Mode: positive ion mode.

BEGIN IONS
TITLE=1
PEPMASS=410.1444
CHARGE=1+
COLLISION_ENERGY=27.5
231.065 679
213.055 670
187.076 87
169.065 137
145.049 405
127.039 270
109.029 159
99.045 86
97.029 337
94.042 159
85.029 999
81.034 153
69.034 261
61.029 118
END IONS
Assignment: Likely formula C19H20O9 ([M+NH4]+, ion C19H24NO9+). (p = 1.00).
Peak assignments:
- 61.029 = C2H5O2+
- 69.034 = C4H5O+
- 81.034 = C5H5O+
- 85.029 = C4H5O2+
- 94.042 = C6H6O+•
- 97.029 = C5H5O2+
- 99.045 = C5H7O2+
- 109.029 = C6H5O2+
- 127.039 = C6H7O3+
- 145.049 = C6H9O4+
- 169.065 = C12H9O+
- 187.076 = C12H11O2+
- 213.055 = C13H9O3+
- 231.065 = C13H11O4+
Structure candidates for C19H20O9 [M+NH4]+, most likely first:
- O=C(O)c1ccc(Oc2ccc(OC3OC(CO)C(O)C(O)C3O)cc2)cc1 (in silico): 0.18
- other: 0.82

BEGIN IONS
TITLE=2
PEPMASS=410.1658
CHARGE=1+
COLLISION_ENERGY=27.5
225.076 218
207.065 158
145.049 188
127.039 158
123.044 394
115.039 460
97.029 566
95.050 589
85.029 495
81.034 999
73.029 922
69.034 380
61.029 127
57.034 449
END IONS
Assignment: Likely formula C16H24O11 ([M+NH4]+, ion C16H28NO11+). Class: Organooxygen compounds. (p = 0.95).
Peak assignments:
- 57.034 = C3H5O+
- 61.029 = C2H5O2+
- 69.034 = C4H5O+
- 73.029 = C3H5O2+
- 81.034 = C5H5O+
- 85.029 = C4H5O2+
- 95.050 = C6H7O+
- 97.029 = C5H5O2+
- 115.039 = C5H7O3+
- 123.044 = C7H7O2+
- 127.039 = C6H7O3+
- 145.049 = C6H9O4+
- 207.065 = C11H11O4+
- 225.076 = C11H13O5+
Structure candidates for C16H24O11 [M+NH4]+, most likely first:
- OCC1(O)COC(OCC2OC(OCc3ccco3)C(O)C(O)C2O)C1O (in silico): 0.06
- OC1COC(OCC2OC(OCc3ccco3)C(O)C(O)C2O)C(O)C1O (in silico): 0.03
- OC1COC(OCC2OC(OCc3ccoc3)C(O)C(O)C2O)C(O)C1O (in silico): 0.03
- other: 0.88

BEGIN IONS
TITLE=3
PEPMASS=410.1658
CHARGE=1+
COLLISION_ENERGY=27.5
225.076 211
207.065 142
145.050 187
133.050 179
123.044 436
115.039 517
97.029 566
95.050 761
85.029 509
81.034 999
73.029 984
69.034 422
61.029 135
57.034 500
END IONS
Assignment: Likely formula C16H24O11 ([M+NH4]+, ion C16H28NO11+). Class: Organooxygen compounds. (p = 0.95).
Peak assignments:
- 57.034 = C3H5O+
- 61.029 = C2H5O2+
- 69.034 = C4H5O+
- 73.029 = C3H5O2+
- 81.034 = C5H5O+
- 85.029 = C4H5O2+
- 95.050 = C6H7O+
- 97.029 = C5H5O2+
- 115.039 = C5H7O3+
- 123.044 = C7H7O2+
- 133.050 = C5H9O4+
- 145.050 = C6H9O4+
- 207.065 = C11H11O4+
- 225.076 = C11H13O5+
Structure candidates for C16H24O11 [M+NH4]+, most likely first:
- OCC1(O)COC(OCC2OC(OCc3ccco3)C(O)C(O)C2O)C1O (in silico): 0.06
- OC1COC(OCC2OC(OCc3ccco3)C(O)C(O)C2O)C(O)C1O (in silico): 0.03
- OC1COC(OCC2OC(OCc3ccoc3)C(O)C(O)C2O)C(O)C1O (in silico): 0.03
- other: 0.88

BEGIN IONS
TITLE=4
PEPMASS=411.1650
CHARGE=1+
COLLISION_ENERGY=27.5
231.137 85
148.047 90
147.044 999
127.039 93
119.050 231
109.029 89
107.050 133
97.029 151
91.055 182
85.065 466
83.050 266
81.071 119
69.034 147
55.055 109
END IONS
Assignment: Likely formula C20H26O9 ([M+H]+, ion C20H27O9+). (p = 0.92).
Peak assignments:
- 55.055 = C4H7+
- 69.034 = C4H5O+
- 81.071 = C6H9+
- 83.050 = C5H7O+
- 85.065 = C5H9O+
- 91.055 = C7H7+
- 97.029 = C5H5O2+
- 107.050 = C7H7O+
- 109.029 = C6H5O2+
- 119.050 = C8H7O+
- 127.039 = C6H7O3+
- 147.044 = C9H7O2+

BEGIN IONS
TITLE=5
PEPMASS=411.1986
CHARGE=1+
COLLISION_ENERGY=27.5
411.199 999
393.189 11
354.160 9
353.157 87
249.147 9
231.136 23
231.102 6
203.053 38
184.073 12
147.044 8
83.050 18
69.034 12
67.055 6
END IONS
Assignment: Likely formula C19H32O8 ([M+Na]+, ion C19H32NaO8+). (p = 0.95).
Peak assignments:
- 67.055 = C5H7+
- 69.034 = C4H5O+
- 83.050 = C5H7O+
- 147.044 = C9H7O2+
- 184.073 = C9H12O4+•
- 203.053 = C6H12NaO6+
- 231.136 = C13H20NaO2+
- 249.147 = C13H22NaO3+
- 353.157 = C16H26NaO7+ (C3H6O lost)
- 393.189 = C19H30NaO7+ (H2O lost)
- 411.199 = C19H32NaO8+ (precursor)
Structure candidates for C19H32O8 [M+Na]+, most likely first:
- CC(=O)CC(O)C1=C(C)CC(OC2OC(CO)C(O)C(O)C2O)CC1(C)C (in silico): 0.06
- CC(=O)CCC1=C(C)C(OC2OC(CO)C(O)C(O)C2O)C(O)CC1(C)C: 0.03
- Rehmaionoside C, CC(=O)C=CC1(O)C(C)(C)CCCC1(C)OC1OC(CO)C(O)C(O)C1O: 0.03
- other: 0.88

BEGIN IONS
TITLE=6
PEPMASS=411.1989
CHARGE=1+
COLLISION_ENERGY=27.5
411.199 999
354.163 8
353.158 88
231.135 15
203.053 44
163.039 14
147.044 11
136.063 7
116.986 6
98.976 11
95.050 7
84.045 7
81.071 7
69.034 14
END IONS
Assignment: Likely formula C19H32O8 ([M+Na]+, ion C19H32NaO8+). (p = 0.93).
Peak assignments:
- 69.034 = C4H5O+
- 81.071 = C6H9+
- 95.050 = C6H7O+
- 147.044 = C9H7O2+
- 163.039 = C9H7O3+
- 203.053 = C6H12NaO6+
- 353.158 = C16H26NaO7+ (C3H6O lost)
- 411.199 = C19H32NaO8+ (precursor)
Structure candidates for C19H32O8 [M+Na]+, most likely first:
- CC(=O)CC(O)C1=C(C)CC(OC2OC(CO)C(O)C(O)C2O)CC1(C)C (in silico): 0.06
- CC(=O)CCC1=C(C)C(OC2OC(CO)C(O)C(O)C2O)C(O)CC1(C)C: 0.03
- Rehmaionoside C, CC(=O)C=CC1(O)C(C)(C)CCCC1(C)OC1OC(CO)C(O)C(O)C1O: 0.03
- other: 0.88

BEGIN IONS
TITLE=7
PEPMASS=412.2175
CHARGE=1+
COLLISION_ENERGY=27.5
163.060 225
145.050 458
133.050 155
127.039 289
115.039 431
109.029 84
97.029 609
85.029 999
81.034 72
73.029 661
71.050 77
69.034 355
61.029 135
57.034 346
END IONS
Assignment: [M+NH4]+ of 3-Hexenylvicianoside (C17H30O10); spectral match. CCC=CCCOC1OC(COC2OCC(O)C(O)C2O)C(O)C(O)C1O Regioisomers cannot be ruled out by MS2.
Peak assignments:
- 57.034 = C3H5O+
- 61.029 = C2H5O2+
- 69.034 = C4H5O+
- 71.050 = C4H7O+
- 73.029 = C3H5O2+
- 81.034 = C5H5O+
- 85.029 = C4H5O2+
- 97.029 = C5H5O2+
- 109.029 = C6H5O2+
- 115.039 = C5H7O3+
- 127.039 = C6H7O3+
- 133.050 = C5H9O4+
- 145.050 = C6H9O4+
- 163.060 = C6H11O5+

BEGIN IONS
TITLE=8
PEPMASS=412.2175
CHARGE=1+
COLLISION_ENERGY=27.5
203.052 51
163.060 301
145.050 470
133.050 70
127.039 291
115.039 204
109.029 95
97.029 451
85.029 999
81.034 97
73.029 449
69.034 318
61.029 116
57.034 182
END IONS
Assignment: 3-Hexenylvicianoside, CCC=CCCOC1OC(COC2OCC(O)C(O)C2O)C(O)C(O)C1O or a close isomer (C17H30O10, [M+NH4]+). Class: Fatty Acyls. (p = 0.94).
Peak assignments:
- 57.034 = C3H5O+
- 61.029 = C2H5O2+
- 69.034 = C4H5O+
- 73.029 = C3H5O2+
- 81.034 = C5H5O+
- 85.029 = C4H5O2+
- 97.029 = C5H5O2+
- 109.029 = C6H5O2+
- 115.039 = C5H7O3+
- 127.039 = C6H7O3+
- 133.050 = C5H9O4+
- 145.050 = C6H9O4+
- 163.060 = C6H11O5+
Structure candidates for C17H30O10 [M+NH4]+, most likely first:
- 3-Hexenylvicianoside, CCC=CCCOC1OC(COC2OCC(O)C(O)C2O)C(O)C(O)C1O: 0.20
- other: 0.80

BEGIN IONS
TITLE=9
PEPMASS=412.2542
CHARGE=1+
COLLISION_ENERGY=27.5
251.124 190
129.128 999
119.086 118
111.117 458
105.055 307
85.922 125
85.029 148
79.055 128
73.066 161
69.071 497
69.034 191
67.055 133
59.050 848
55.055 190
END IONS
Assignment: Likely formula C18H34O9 ([M+NH4]+, ion C18H38NO9+). Class: Fatty Acyls. (p = 0.96).
Peak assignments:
- 55.055 = C4H7+
- 59.050 = C3H7O+
- 67.055 = C5H7+
- 69.034 = C4H5O+
- 69.071 = C5H9+
- 73.066 = C4H9O+
- 79.055 = C6H7+
- 85.029 = C4H5O2+
- 105.055 = C4H9O3+
- 111.117 = C8H15+
- 119.086 = C9H11+
- 129.128 = C8H17O+

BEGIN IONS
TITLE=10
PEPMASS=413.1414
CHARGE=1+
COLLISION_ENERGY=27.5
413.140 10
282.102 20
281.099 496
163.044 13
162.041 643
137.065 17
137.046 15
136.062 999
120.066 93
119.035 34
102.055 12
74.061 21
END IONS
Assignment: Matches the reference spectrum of N6-Threonylcarbamoyladenosine. Formula C15H20N6O8, ion [M+H]+, structure CC(O)C(NC(=O)Nc1ncnc2c1ncn2C1OC(CO)C(O)C1O)C(=O)O. Compound class: Purine nucleosides.
Peak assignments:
- 74.061 = C3H8NO+
- 102.055 = C4H8NO2+
- 119.035 = C5H3N4+
- 120.066 = C4H10NO3+
- 136.062 = C5H6N5+ protonated adenine
- 162.041 = C6H4N5O+
- 413.140 = C15H21N6O8+ (precursor)

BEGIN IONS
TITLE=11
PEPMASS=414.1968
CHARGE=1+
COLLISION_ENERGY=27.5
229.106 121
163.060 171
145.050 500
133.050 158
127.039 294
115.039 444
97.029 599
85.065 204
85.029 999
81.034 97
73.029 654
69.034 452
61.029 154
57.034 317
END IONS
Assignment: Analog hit: 3-Hexenylvicianoside | CCC=CCCOC1OC(COC2OCC(O)C(O)C2O)C(O)C(O)C1O | [M+NH4]+ | delta +1.9793 | +O -CH2. Formula C16H28O11, [M+NH4]+. The formula is firmer than the structure.
Peak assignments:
- 57.034 = C3H5O+
- 61.029 = C2H5O2+
- 69.034 = C4H5O+
- 73.029 = C3H5O2+
- 81.034 = C5H5O+
- 85.029 = C4H5O2+
- 85.065 = C5H9O+
- 97.029 = C5H5O2+
- 115.039 = C5H7O3+
- 127.039 = C6H7O3+
- 133.050 = C5H9O4+
- 145.050 = C6H9O4+
- 163.060 = C6H11O5+

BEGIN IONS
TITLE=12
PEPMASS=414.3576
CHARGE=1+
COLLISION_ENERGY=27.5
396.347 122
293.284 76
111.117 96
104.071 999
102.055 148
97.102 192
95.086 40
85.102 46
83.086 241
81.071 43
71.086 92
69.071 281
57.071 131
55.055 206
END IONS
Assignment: Ion formula C24H48NO4+; adduct and structure open. Class: Carboxylic acids and derivatives. (p = 1.00).
Peak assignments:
- 55.055 = C4H7+
- 57.071 = C4H9+
- 69.071 = C5H9+
- 71.086 = C5H11+
- 81.071 = C6H9+
- 83.086 = C6H11+
- 85.102 = C6H13+
- 95.086 = C7H11+
- 97.102 = C7H13+
- 102.055 = C4H8NO2+
- 104.071 = C4H10NO2+
- 111.117 = C8H15+
- 293.284 = C20H37O+
- 396.347 = C24H46NO3+ (H2O lost)

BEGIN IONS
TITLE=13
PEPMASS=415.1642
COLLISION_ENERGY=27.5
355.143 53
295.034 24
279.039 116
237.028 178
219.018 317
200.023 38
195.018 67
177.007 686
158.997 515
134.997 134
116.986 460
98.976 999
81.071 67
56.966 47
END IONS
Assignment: Unknown.

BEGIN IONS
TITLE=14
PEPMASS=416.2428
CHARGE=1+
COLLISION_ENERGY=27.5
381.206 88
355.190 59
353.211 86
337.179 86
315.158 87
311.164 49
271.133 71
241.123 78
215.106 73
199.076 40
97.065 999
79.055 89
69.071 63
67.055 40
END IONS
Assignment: Likely formula C24H30O5 ([M+NH4]+, ion C24H34NO5+). (p = 0.99).
Peak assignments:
- 67.055 = C5H7+
- 69.071 = C5H9+
- 79.055 = C6H7+
- 97.065 = C6H9O+
- 199.076 = C13H11O2+
- 215.106 = C14H15O2+
- 241.123 = C16H17O2+
- 271.133 = C17H19O3+
- 381.206 = C24H29O4+ (H2O + NH3 lost)

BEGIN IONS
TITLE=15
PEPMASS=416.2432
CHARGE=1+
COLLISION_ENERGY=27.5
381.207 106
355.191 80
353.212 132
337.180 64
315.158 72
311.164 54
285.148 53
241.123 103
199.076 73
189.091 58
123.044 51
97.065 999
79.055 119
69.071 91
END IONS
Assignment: Likely formula C24H30O5 ([M+NH4]+, ion C24H34NO5+). (p = 0.97).
Peak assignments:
- 69.071 = C5H9+
- 79.055 = C6H7+
- 97.065 = C6H9O+
- 123.044 = C7H7O2+
- 189.091 = C12H13O2+
- 199.076 = C13H11O2+
- 241.123 = C16H17O2+
- 311.164 = C20H23O3+
- 337.180 = C22H25O3+ (C2H9NO2 lost)
- 353.212 = C23H29O3+ (CH5NO2 lost)
- 355.191 = C22H27O4+ (C2H7NO lost)
- 381.207 = C24H29O4+ (H2O + NH3 lost)

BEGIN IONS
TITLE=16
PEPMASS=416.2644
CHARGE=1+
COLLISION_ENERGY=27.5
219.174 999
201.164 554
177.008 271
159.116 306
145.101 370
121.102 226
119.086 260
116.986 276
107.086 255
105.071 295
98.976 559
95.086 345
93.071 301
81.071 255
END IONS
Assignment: Likely formula C21H34O7 ([M+NH4]+, ion C21H38NO7+). (p = 0.95).
Peak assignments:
- 81.071 = C6H9+
- 93.071 = C7H9+
- 95.086 = C7H11+
- 105.071 = C8H9+
- 107.086 = C8H11+
- 119.086 = C9H11+
- 121.102 = C9H13+
- 145.101 = C11H13+
- 159.116 = C12H15+
- 201.164 = C15H21+
- 219.174 = C15H23O+

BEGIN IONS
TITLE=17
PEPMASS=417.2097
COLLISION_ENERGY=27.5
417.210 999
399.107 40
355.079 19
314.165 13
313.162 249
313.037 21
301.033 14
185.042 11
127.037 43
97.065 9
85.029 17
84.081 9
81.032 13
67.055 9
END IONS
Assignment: Unknown.

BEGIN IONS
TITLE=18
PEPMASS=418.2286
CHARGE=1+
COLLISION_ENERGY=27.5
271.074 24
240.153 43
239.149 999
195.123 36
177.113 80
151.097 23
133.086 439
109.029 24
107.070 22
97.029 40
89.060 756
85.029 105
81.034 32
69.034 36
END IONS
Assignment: Likely formula C16H32O11 ([M+NH4]+, ion C16H36NO11+). (p = 0.99).
Peak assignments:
- 85.029 = C4H5O2+
- 89.060 = C4H9O2+
- 97.029 = C5H5O2+
- 133.086 = C6H13O3+
- 177.113 = C8H17O4+
- 239.149 = C10H23O6+
Structure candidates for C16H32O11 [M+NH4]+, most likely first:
- OCCOCCOCCOCCOCCOC1OC(CO)C(O)C(O)C1O (in silico): 0.20
- other: 0.80

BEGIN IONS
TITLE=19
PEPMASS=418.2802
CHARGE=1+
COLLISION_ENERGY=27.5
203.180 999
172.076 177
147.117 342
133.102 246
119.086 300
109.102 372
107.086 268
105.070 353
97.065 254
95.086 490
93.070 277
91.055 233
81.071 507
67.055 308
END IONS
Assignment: Likely formula C21H36O7 ([M+NH4]+, ion C21H40NO7+). (p = 0.94).
Peak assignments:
- 67.055 = C5H7+
- 81.071 = C6H9+
- 91.055 = C7H7+
- 93.070 = C7H9+
- 95.086 = C7H11+
- 97.065 = C6H9O+
- 105.070 = C8H9+
- 107.086 = C8H11+
- 109.102 = C8H13+
- 119.086 = C9H11+
- 133.102 = C10H13+
- 147.117 = C11H15+
- 172.076 = C11H10NO+
- 203.180 = C15H23+

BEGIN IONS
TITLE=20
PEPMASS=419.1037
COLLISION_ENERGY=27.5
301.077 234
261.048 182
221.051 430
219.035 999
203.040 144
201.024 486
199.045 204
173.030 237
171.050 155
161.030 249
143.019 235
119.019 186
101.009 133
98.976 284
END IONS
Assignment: No annotation.

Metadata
Study organism: Lygodium japonicum
MS platform: Q Exactive
Project: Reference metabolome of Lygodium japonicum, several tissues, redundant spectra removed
